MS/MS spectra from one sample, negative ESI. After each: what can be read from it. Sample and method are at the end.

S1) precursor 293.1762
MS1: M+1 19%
192.115	7
220.147	53	C14H20O2-•
221.155	100	C14H21O2-
222.158	17
236.106	69	C13H16O4-•
237.110	9
Assignment: The ion is C17H25O4-. RT = 332 s

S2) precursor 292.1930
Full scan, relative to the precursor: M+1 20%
177.092	5	C11H13O2-
193.158	5
217.112	6
220.101	7
220.144	4
221.156	18
235.122	100	C13H17NO3-•
236.125	9
Assignment: Ion C17H26NO3-, likely [M-H]- of C17H27NO3; structure open. RT = 377 s

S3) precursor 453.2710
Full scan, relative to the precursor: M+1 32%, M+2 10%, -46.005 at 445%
389.255	32	C20H37O7-
390.251	12
391.253	15
407.266	100	C20H39O8-
408.267	14
451.459	10
Assignment: The ion is C21H41O10-. This ion alone may not settle the call. RT = 556 s

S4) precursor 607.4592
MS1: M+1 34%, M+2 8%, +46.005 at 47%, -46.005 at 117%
126.906	18
247.171	100	C16H23O2-
248.176	33
291.160	38	C17H23O4-
292.166	33
369.302	21	C22H41O4-
561.454	46	C35H61O5-
562.459	31	C35H62O5-•
Assignment: The ion is C36H63O7-. RT = 611 s

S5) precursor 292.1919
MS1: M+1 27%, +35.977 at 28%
220.149	11
221.154	35	C14H21O2-
235.121	100	C13H17NO3-•
236.109	11
236.128	12
Assignment: Ion C17H26NO3-, likely [M-H]- of C17H27NO3; structure open. RT = 837 s

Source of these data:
MS platform: Bruker timsTOF
Study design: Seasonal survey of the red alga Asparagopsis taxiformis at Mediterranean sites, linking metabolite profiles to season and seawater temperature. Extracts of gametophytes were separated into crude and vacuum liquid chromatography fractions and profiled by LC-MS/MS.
Run type: blank
Data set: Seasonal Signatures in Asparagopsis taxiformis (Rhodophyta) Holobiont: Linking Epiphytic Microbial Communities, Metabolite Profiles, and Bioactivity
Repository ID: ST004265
